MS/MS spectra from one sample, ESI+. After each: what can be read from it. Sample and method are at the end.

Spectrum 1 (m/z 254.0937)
strong (>30%): 254.094 [C13H17ClNO2+ (precursor)]
medium (5-30%): 125.015 [C7H6Cl+] 138.995 [C7H4ClO+] 142.078 [C11H10+•] 151.031 [C9H8Cl+] 152.026 [C8H7ClN+] 163.031 [C10H8Cl+ (loss of C3H9NO2)] 170.073 [C12H10O+•] 177.047 [C11H10Cl+ (loss of C2H7NO2)] 179.026 [C10H8ClO+ (loss of C3H9NO)] 195.057 [C11H12ClO+ (loss of C2H5NO)] 205.042 [C12H10ClO+ (loss of CH7NO)] 223.052 [C12H12ClO2+ (loss of CH5N)] 236.084 [C13H15ClNO+ (loss of H2O)]
weak (<5%): 84.960 95.086 [C7H11+] 115.055 [C9H7+] 116.062 117.070 [C9H9+] 128.062 141.071 [C11H9+] 179.062 [C11H12Cl+ (loss of C2H5NO2)] 181.042 [C10H10ClO+ (loss of C3H7NO)] 188.924 192.932 208.053 [C11H11ClNO+ (loss of C2H6O)] 218.074 [C13H13ClN+ (loss of 2 H2O)] 230.909
Identity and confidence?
Likely formula C13H16ClNO2 ([M+H]+, ion C13H17ClNO2+). Retention time: 51 s.
Candidates for C13H16ClNO2 [M+H]+, with the chance of each: Cyclohexanone, 2-(2-chlorophenyl)-6-hydroxy-2-(methylamino), CNC1(c2ccccc2Cl)CCCC(O)C1=O (0.35); 4-Hydroxyketamine, CNC1(c2ccccc2Cl)CC(O)CCC1=O (0.12); CNC1(c2ccccc2Cl)CCC(O)CC1=O (0.11); something else (0.42)

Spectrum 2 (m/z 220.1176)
strong (>30%): 90.055 [C3H8NO2+] 202.108 [C9H16NO4+ (loss of H2O)] 220.118 [C9H18NO5+ (precursor)]
medium (5-30%): 57.071 [C4H9+] 59.050 [C3H7O+] 70.029 [C3H4NO+] 72.045 [C3H6NO+] 85.065 [C5H9O+] 95.050 [C6H7O+] 98.024 [C4H4NO2+] 103.076 [C5H11O2+ (*C(O)C(C)(C)CO)] 116.035 [C4H6NO3+ (*C(=O)NCCC(=O)O)] 124.076 [C7H10NO+ (loss of C2H8O4)] 142.086 [C7H12NO2+ (loss of C2H6O3)] 184.097 [C9H14NO3+ (loss of 2 H2O)] 196.932
weak (<5%): 67.055 [C5H7+] 69.071 [C5H9+] 73.029 [C3H5O2+]
Best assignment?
Putatively pantothenic acid (C9H17NO5, [M+H]+): OC(=O)CCNC(=O)C(O)C(C)(C)CO. Retention time: 56 s.

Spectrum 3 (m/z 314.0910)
strong (>30%): 97.029 [C5H5O2+] 136.062 [C5H6N5+ protonated adenine]
medium (5-30%): 164.057 [C6H6N5O+] 314.092 [C11H16N5O4S+ (precursor)]
weak (<5%): 296.081
Identity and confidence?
Level 2: 5'-Deoxy-5'-(methylsulfinyl)adenosine | C11H15N5O4S | [M+H]+ | CS(=O)CC1OC(n2cnc3c(N)ncnc32)C(O)C1O A positional isomer or stereoisomer could give the same spectrum. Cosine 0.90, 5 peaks. Retention time: 61 s.

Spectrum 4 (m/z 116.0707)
strong (>30%): 70.066 [C4H8N+ (loss of CH2O2)]
medium (5-30%): 74.938 92.949 116.071 [C5H10NO2+ (precursor)]
weak (<5%): 56.966 74.024 74.061 88.076 98.061
Which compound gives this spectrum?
Composition C5H10NO2+; not identified further. May be an in-source fragment. Retention time: 62 s.

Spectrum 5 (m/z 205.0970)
strong (>30%): 118.065 [C8H8N+ (loss of C3H5NO2)] 146.060 [C9H8NO+ (loss of C2H5NO)] 188.071 [C11H10NO2+ (loss of NH3)]
medium (5-30%): 132.081 [C9H10N+ (loss of C2H3NO2)] 144.081 [C10H10N+ (loss of CH3NO2)] 159.092 [C10H11N2+ (loss of CH2O2)] 170.060 [C11H8NO+ (loss of H2O + NH3)]
weak (<5%): 142.065 [C10H8N+ (loss of CH5NO2)] 143.073
Identity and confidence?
Level 2: Tryptophan | C11H12N2O2 | [M+H]+ | NC(Cc1c[nH]c2ccccc12)C(=O)O The isomer O=C(O)CNCc1c[nH]c2ccccc12 fits about as well. Retention time: 63 s.

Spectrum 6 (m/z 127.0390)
strong (>30%): 127.039 [C6H7O3+ (precursor)]
medium (5-30%): 55.019 [C3H3O+ (loss of C3H4O2)] 71.050 [C4H7O+ (loss of C2O2)] 81.034 [C5H5O+ (loss of CH2O2)] 81.071 84.960 109.029 [C6H5O2+ (loss of H2O)]
weak (<5%): 53.039 [C4H5+ (loss of C2H2O3)] 56.966 57.034 [C3H5O+ (loss of C3H2O2)] 57.071 67.055 67.936 71.014 [C3H3O2+ (loss of C3H4O)] 79.055 82.029 82.066 84.045 85.029 [C4H5O2+ (loss of C2H2O)] 85.065 85.964 99.045 [C5H7O2+ (loss of CO)] 102.970 103.956 103.974 109.065 109.102 110.024
What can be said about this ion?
Composition C6H7O3+; not identified further. Retention time: 64 s.

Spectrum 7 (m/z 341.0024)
strong (>30%): 81.034 [C5H5O+] 98.985 [H4O4P+] 109.029 [C6H5O2+] 127.039 [C6H7O3+] 243.027 [C6H12O8P+ (loss of H3PO4)]
medium (5-30%): 70.974 172.954 207.005 225.016 322.992 341.003 [C6H15O12P2+ (precursor)]
weak (<5%): 53.039 70.970 85.029 99.045 [C5H7O2+] 134.088 178.950 238.725 259.819 295.998
What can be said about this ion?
Likely formula C6H14O12P2 ([M+H]+, ion C6H15O12P2+). Likely class: Organooxygen compounds. Retention time: 66 s.
Candidates for C6H14O12P2 [M+H]+, with the chance of each: 1,6-di-O-phosphono-fructose, O=C(COP(=O)(O)O)C(O)C(O)C(O)COP(=O)(O)O (0.16); Fosfructose, O=P(O)(O)OCC1OC(O)(COP(=O)(O)O)C(O)C1O (0.14); 1D-Myo-inositol 1,3-bisphosphate, O=P(O)(O)OC1C(O)C(O)C(O)C(OP(=O)(O)O)C1O (0.09); Glucose-1,6-diphosphate, O=P(O)(O)OCC1OC(OP(=O)(O)O)C(O)C(O)C1O (0.07); O=P(O)(O)OCC1OC(O)C(OP(=O)(O)O)C(O)C1O (in silico) (0.04); something else (0.50)

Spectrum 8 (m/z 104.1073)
strong (>30%): 104.107 [C5H14NO+ (precursor)]
medium (5-30%): 58.066 [C3H8N+ (loss of C2H6O)] 60.082 [C3H10N+ (loss of C2H4O)] 60.958
weak (<5%): 61.040 81.015 86.061 87.045 90.020 97.008
What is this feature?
Composition C5H14NO+; not identified further. Likely class: Organonitrogen compounds. Retention time: 75 s.

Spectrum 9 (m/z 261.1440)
strong (>30%): 84.045 [C4H6NO+] 86.097 [C5H12N+] 132.102 [C6H14NO2+]
medium (5-30%): 57.071 70.027 81.034 84.960 98.985 130.050 [C5H8NO3+] 198.113 [C10H16NO3+ (loss of CH5NO2)] 237.908 244.118 [C11H18NO5+ (loss of NH3)] 255.919 261.144 [C11H21N2O5+ (precursor)]
weak (<5%): 56.050 [C3H6N+] 57.003 67.055 85.029 86.061 [C4H8NO+] 91.055 103.951 109.029 142.050 [C6H8NO3+] 176.123 219.899 219.947
Identity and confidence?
Formula C11H20N2O5, ion [M+H]+. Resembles gamma-Glutamylleucine (CC(C)CC(N=C(O)CCC(N)C(=O)O)C(=O)O) but not peak for peak; possibly an isomer. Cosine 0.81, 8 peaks. Retention time: 78 s.

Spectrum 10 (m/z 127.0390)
strong (>30%): 127.039 [C6H7O3+ (precursor)]
medium (5-30%): 55.019 [C3H3O+ (loss of C3H4O2)] 71.050 [C4H7O+ (loss of C2O2)] 81.034 [C5H5O+ (loss of CH2O2)] 81.070 84.960 109.029 [C6H5O2+ (loss of H2O)]
weak (<5%): 53.039 [C4H5+ (loss of C2H2O3)] 55.055 [C4H7+ (loss of C2O3)] 56.965 57.034 [C3H5O+ (loss of C3H2O2)] 67.055 67.936 71.013 [C3H3O2+ (loss of C3H4O)] 79.055 81.045 82.066 84.045 85.029 [C4H5O2+ (loss of C2H2O)] 85.065 85.964 99.045 [C5H7O2+ (loss of CO)] 102.971 103.957 109.065 109.102 110.024 118.944
What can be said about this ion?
Composition C6H7O3+; not identified further. Retention time: 86 s.

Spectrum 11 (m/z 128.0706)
strong (>30%): 82.066 [C5H8N+ (loss of CH2O2)] 86.006 128.071 [C6H10NO2+ (precursor)]
medium (5-30%): 55.055 [C4H7+ (loss of C2H3NO2)] 57.046 86.061 [C4H8NO+ (loss of C2H2O)] 86.956 100.076 [C5H10NO+ (loss of CO)] 110.060 [C6H8NO+ (loss of H2O)]
Annotation?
Composition C6H10NO2+; not identified further. Retention time: 92 s.

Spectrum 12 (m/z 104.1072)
strong (>30%): 104.107 [C5H14NO+ (precursor)]
medium (5-30%): 58.066 [C3H8N+ (loss of C2H6O)] 60.082 [C3H10N+ (loss of C2H4O)] 60.958
weak (<5%): 61.040 72.010 81.015 86.061 87.045 90.020 97.008
Which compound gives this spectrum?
Composition C5H14NO+; not identified further. Retention time: 115 s.

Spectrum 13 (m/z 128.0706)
strong (>30%): 82.066 [C5H8N+ (loss of CH2O2)] 128.071 [C6H10NO2+ (precursor)]
medium (5-30%): 55.055 [C4H7+ (loss of C2H3NO2)] 57.045 86.006 86.061 [C4H8NO+ (loss of C2H2O)] 100.076 [C5H10NO+ (loss of CO)] 110.061 [C6H8NO+ (loss of H2O)]
weak (<5%): 86.956 86.965
Which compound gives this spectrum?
Composition C6H10NO2+; not identified further. Retention time: 117 s.

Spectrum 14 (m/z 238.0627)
strong (>30%): 125.016 [C7H6Cl+] 193.042 [C11H10ClO+ (loss of CH3NO)] 221.037 [C12H10ClO2+ (loss of NH3)]
medium (5-30%): 53.039 [C4H5+] 81.034 [C5H5O+] 126.022 129.070 [C10H9+] 130.078 [C10H10+•] 149.016 [C9H6Cl+ (loss of C3H7NO2)] 151.031 [C9H8Cl+ (loss of C3H5NO2)] 157.065 [C11H9O+ (loss of CH4ClNO)] 158.073 [C11H10O+•] 163.031 [C10H8Cl+ (loss of C2H5NO2)] 165.047 [C10H10Cl+ (loss of C2H3NO2)] 168.057 [C12H8O+•] 175.031 [C11H8Cl+ (loss of CH5NO2)] 179.063 [C11H12Cl+ (loss of CHNO2)] 186.068 203.026 [C12H8ClO+ (loss of H2O + NH3)] 207.057 220.087 238.063 [C12H13ClNO2+ (precursor)]
weak (<5%): 67.055 [C5H7+] 115.055 128.062 165.010 [C9H6ClO+ (loss of C3H7NO)] 220.054
Which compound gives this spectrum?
Composition C12H13ClNO2+; not identified further. Retention time: 122 s.

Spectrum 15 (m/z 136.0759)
strong (>30%): 91.055 [C7H7+ (loss of CH3NO)]
medium (5-30%): 136.076 [C8H10NO+ (precursor)]
Identity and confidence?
Composition C8H10NO+; not identified further. Retention time: 125 s.

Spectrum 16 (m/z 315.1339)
strong (>30%): 210.092 [C14H12NO+] 224.107 [C15H14NO+ (loss of C2H5NO3)] 252.102 [C16H14NO2+ (loss of CH5NO2)] 298.108 [C17H16NO4+ (loss of NH3)] 315.135 [C17H19N2O4+ (precursor)]
medium (5-30%): 70.066 [C4H8N+] 72.081 [C4H10N+] 84.045 [C4H6NO+] 84.081 [C5H10N+] 86.097 [C5H12N+] 129.102 [C6H13N2O+] 182.097 [C13H12N+] 193.087 [C11H13O3+] 196.112 [C14H14N+] 200.107 [C13H14NO+] 209.084 [C14H11NO+•] 226.086 227.118 [C14H15N2O+ (loss of C3H4O3)] 228.102 [C14H14NO2+ (loss of C3H5NO2)] 238.086 241.134 [C15H17N2O+ (loss of C2H2O3)] 255.113 [C15H15N2O2+ (loss of C2H4O2)] 256.097 268.098 [C16H14NO3+ (loss of CH5NO)] 270.113 [C16H16NO3+ (loss of CH3NO)] 280.097 [C17H14NO3+ (loss of H2O + NH3)] 287.139 297.124 [C17H17N2O3+ (loss of H2O)]
Best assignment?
Likely formula C17H18N2O4 ([M+H]+, ion C17H19N2O4+). Retention time: 127 s.

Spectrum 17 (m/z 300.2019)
strong (>30%): 89.060 [C4H9O2+] 133.086 [C6H13O3+] 283.175 [C12H27O7+ (loss of NH3)]
medium (5-30%): 70.066 72.081 84.081 86.097 129.102 136.062 177.112
weak (<5%): 70.877 84.045 88.040 110.072 283.207
What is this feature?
Composition C12H30NO7+; not identified further. Likely class: Organooxygen compounds. Retention time: 127 s.

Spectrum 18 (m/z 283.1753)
strong (>30%): 89.060 [C4H9O2+ (*CCOCCO)] 133.086 [C6H13O3+ (*CCOCCOCCO)]
medium (5-30%): 177.112 [C8H17O4+ (*CCOCCOCCOCCO)] 283.176 [C12H27O7+ (precursor)]
weak (<5%): 69.071
Best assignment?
[M+H]+ of Hexaethylene glycol (C12H26O7); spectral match. OCCOCCOCCOCCOCCOCCO May be an in-source fragment of scan 17. Retention time: 128 s.

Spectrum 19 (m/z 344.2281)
strong (>30%): 89.060 [C4H9O2+ (*CCOCCO)] 133.086 [C6H13O3+ (*CCOCCOCCO)] 327.201 [C14H31O8+ (loss of NH3)]
medium (5-30%): 70.066 72.081 84.081 86.097 110.072 116.071 129.102 177.112 [C8H17O4+ (*CCOCCOCCOCCO)]
weak (<5%): 56.050 84.045 87.045 239.148 283.175
What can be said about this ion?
[M+NH4]+ of C14H30O8: heptaethylene glycol, OCCOCCOCCOCCOCCOCCOCCO. Retention time: 130 s.
Candidates for C14H30O8 [M+NH4]+, with the chance of each: heptaethylene glycol, OCCOCCOCCOCCOCCOCCOCCO (0.92); something else (0.08)

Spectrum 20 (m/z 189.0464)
strong (>30%): 153.070 [C12H9+ (loss of HCl)] 154.078 [C12H10+•] 189.047 [C12H10Cl+ (precursor)]
medium (5-30%): 152.062
What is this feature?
Composition C12H10Cl+; not identified further. Retention time: 135 s.
Candidates, with the chance of each: 1-(8-chloronaphthalen-1-yl)ethanol, CC(O)c1cccc2cccc(Cl)c12 as [M+H-H2O]+ (0.14); Clc1ccc(-c2ccccc2)cc1 as [M+H]+ (0.05); something else (0.81)

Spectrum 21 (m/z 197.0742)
strong (>30%): 120.081 [C8H10N+ (loss of CH3NOS)] 164.040 [C8H8N2S+•] 179.064 [C9H11N2S+ (loss of H2O)] 197.075 [C9H13N2OS+ (precursor)]
medium (5-30%): 67.055 [C5H7+] 69.071 [C5H9+] 79.055 [C6H7+] 81.034 [C5H5O+] 81.070 [C6H9+] 85.029 91.055 [C7H7+] 93.071 [C7H9+] 95.050 [C6H7O+] 95.086 [C7H11+] 105.070 [C8H9+ (loss of CH4N2OS)] 109.065 [C7H9O+ (loss of C2H4N2S)] 109.101 [C8H13+ (loss of CN2OS)] 123.080 [C8H11O+ (loss of CH2N2S)] 137.042 [C8H9S+ (loss of CH4N2O)] 137.060 137.097 [C9H13O+ (loss of N2S)] 147.092 [C9H11N2+ (loss of H2OS)] 151.076 152.052 [C8H10NS+ (loss of CH3NO)]
weak (<5%): 119.086 [C9H11+ (loss of H2N2OS)] 133.101 145.076 [C9H9N2+ (loss of H4OS)] 154.123
Best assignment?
Ion C9H13N2OS+; neutral C9H12N2OS, RDBE 5; structure open. Retention time: 137 s.

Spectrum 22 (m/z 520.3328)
strong (>30%): 89.060 [C4H9O2+] 133.086 [C6H13O3+]
medium (5-30%): 70.066 72.081 84.081 86.097 87.045 [C4H7O2+] 110.072 120.081 129.102 177.112 [C8H17O4+] 503.307 [C22H47O12+ (loss of NH3)]
weak (<5%): 74.061 84.045 104.107 131.070 184.074 221.139 283.175
What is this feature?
Composition C22H50NO12+; not identified further. Retention time: 138 s.

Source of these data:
Sample origin: Mus musculus
Instrument: Q Exactive Plus
Preparation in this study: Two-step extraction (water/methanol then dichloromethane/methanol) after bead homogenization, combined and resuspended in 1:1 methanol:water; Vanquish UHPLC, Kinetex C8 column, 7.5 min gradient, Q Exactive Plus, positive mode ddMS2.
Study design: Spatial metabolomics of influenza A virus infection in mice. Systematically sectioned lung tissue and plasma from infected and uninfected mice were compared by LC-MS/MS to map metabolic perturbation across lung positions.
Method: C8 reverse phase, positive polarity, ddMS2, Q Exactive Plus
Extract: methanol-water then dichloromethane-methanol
Health: influenza
Latitude and longitude as deposited: 35.19 N, 97.44 W
Material: lung tissue
Treatment: influenza A virus infection
Study: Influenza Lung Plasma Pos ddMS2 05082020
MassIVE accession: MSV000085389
